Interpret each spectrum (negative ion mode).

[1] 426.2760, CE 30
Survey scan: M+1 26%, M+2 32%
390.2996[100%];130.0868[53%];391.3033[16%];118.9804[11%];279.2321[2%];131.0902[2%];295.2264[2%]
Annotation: C24H41ClNO3-; most likely C24H41NO3 as [M+Cl]-. No structure assigned. RT = 5.2 min.
Annotated peaks: 390.2996: C24H40NO3- (loss of HCl) | 130.0868: C6H12NO2-

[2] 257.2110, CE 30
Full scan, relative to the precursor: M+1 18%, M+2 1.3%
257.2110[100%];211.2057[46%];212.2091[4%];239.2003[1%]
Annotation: Composition C15H29O3-; not identified further. Likely class: Fatty Acyls. RT = 5.2 min.
Annotated peaks: 257.2110: C15H29O3- (precursor) | 211.2057: C14H27O- (loss of CH2O2)

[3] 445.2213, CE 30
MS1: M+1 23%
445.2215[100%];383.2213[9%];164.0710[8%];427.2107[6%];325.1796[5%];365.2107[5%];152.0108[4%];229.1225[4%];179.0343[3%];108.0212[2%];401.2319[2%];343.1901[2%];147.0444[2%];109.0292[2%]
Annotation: C25H33O7-; most likely C25H34O7 as [M-H]-. No structure assigned. RT = 5.2 min.
Annotated peaks: 445.2215: C25H33O7- (precursor) | 427.2107: C25H31O6- (loss of H2O) | 401.2319: C24H33O5- (loss of CO2) | 383.2213: C24H31O4- (loss of CH2O3) | 365.2107: C24H29O3- (loss of CH4O4) | 343.1901: C21H27O4- | 325.1796: C21H25O3- | 229.1225: C15H17O2- | 179.0343: C9H7O4- | 152.0108: C7H4O4-• | 147.0444: C9H7O2- | 109.0292: C6H5O2- | 108.0212: C6H4O2-•

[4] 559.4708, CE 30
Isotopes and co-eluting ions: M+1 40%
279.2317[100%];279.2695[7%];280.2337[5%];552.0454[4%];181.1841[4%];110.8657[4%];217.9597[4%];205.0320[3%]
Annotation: Composition C36H63O4-; not identified further. RT = 5.2 min.
Annotated peaks: 279.2317: C18H31O2-

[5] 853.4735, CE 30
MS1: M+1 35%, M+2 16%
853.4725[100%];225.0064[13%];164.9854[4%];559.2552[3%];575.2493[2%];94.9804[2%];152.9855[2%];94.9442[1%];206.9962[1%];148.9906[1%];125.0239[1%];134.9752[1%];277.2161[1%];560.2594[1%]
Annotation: No confident match or formula. RT = 5.2 min

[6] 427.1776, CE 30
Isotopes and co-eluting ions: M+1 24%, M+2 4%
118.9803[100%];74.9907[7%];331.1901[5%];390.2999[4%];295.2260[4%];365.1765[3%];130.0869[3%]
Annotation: C21H31O7S-; most likely C21H32O7S as [M-H]-. No structure assigned. RT = 5.3 min.
Annotated peaks: 331.1901: C20H27O4- (loss of CH4O3S) | 118.9803: C3H3O3S- | 74.9907: C2H3OS-

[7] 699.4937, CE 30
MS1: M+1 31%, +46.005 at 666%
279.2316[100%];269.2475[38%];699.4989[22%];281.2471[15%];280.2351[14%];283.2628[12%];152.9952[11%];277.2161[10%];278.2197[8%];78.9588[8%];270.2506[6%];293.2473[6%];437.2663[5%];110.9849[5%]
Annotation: C39H72O8P-; most likely C39H73O8P as [M-H]-. No structure assigned. Likely class: Glycerophospholipids. RT = 5.3 min.
Annotated peaks: 699.4989: C39H72O8P- (precursor) | 437.2663: C21H42O7P- | 293.2473: C19H33O2- | 283.2628: C18H35O2- | 281.2471: C18H33O2- | 279.2316: C18H31O2- | 277.2161: C18H29O2- | 269.2475: C17H33O2- | 152.9952: C3H6O5P- | 110.9849: CH4O4P- | 78.9588: O3P-
Structure candidates for C39H73O8P [M-H]-, most likely first: 18% CCCCCC=CCC=CCCCCCCCC(=O)OC(COC(=O)CCCCCCCCCCCCCCCC)COP(=O)(O)OC | 3% CCCCCCC=CCCCCCCCC(=O)OCC(COP(=O)(O)OC)OC(=O)CCCCCCCC=CCCCCCCCCC | 3% CCCCCC=CCC=CCCCCCCCC(=O)OCC(COP(=O)(O)OC)OC(=O)CCCCCCCCCCCCCCCC (in silico) | 76% other

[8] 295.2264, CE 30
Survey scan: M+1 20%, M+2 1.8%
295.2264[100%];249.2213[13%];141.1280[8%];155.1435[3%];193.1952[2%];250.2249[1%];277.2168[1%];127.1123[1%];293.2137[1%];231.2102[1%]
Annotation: [M-H]- of FA 18:2;O, C18H32O3; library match, given at the level the spectrum supports. Belongs to fatty acid. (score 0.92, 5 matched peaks). RT = 5.2 min.
Annotated peaks: 295.2264: C18H31O3- (precursor) | 277.2168: C18H29O2- (loss of H2O) | 249.2213: C17H29O- (loss of CH2O2) | 155.1435: C10H19O- | 141.1280: C9H17O- | 127.1123: C8H15O-

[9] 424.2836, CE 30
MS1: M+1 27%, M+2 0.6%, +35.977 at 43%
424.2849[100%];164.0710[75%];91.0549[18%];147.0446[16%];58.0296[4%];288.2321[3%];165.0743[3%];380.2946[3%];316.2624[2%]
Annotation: Composition C27H38NO3-; not identified further. Likely class: Carboxylic acids and derivatives. RT = 5.3 min.
Annotated peaks: 424.2849: C27H38NO3- (precursor) | 288.2321: C19H30NO- | 164.0710: C9H10NO2- | 147.0446: C9H7O2- | 91.0549: C7H7- | 58.0296: C2H4NO-

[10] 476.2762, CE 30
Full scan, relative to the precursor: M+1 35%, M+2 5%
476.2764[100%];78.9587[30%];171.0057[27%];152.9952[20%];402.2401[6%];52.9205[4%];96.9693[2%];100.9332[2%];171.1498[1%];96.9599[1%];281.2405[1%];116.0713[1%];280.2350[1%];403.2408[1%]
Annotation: Composition C23H43NO7P-; not identified further. Likely class: Glycerophospholipids. RT = 5.2 min.
Annotated peaks: 476.2764: C23H43NO7P- (precursor) | 402.2401: C20H37NO5P- (loss of C3H6O2) | 171.0057: C3H8O6P- | 152.9952: C3H6O5P- | 96.9693: H2O4P- | 78.9587: O3P-

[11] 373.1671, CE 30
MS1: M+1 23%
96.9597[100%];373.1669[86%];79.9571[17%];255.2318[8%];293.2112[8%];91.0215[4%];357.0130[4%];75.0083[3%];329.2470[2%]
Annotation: C18H29O6S-; most likely C18H30O6S as [M-H]-. No structure assigned. RT = 5.2 min.
Annotated peaks: 373.1669: C18H29O6S- (precursor) | 293.2112: C18H29O3- (loss of SO3) | 96.9597: HO4S- | 91.0215: C3H7OS-

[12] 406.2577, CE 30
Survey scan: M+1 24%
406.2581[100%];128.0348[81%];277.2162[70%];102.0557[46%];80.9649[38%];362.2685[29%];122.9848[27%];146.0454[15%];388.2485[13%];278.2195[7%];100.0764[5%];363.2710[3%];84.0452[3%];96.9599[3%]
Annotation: Composition C23H36NO5-; not identified further. Likely class: Carboxylic acids and derivatives. RT = 5.2 min.
Annotated peaks: 406.2581: C23H36NO5- (precursor) | 388.2485: C23H34NO4- (loss of H2O) | 362.2685: C22H36NO3- (loss of CO2) | 277.2162: C18H29O2- | 146.0454: C5H8NO4- | 128.0348: C5H6NO3- | 102.0557: C4H8NO2- | 100.0764: C5H10NO-

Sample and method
Organism or sample type: Medicago sativa (alfalfa silage)
Mass spectrometer: Thermo Orbitrap Exploris 120
Preparation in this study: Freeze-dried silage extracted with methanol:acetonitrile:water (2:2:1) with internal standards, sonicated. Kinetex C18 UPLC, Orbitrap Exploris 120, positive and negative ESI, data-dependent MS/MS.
Material: alfalfa silage
Treatment: no inoculation (water spray control)
Method: negative mode
Sample: factor: No inoculation; sample source: CK Silage
Dataset: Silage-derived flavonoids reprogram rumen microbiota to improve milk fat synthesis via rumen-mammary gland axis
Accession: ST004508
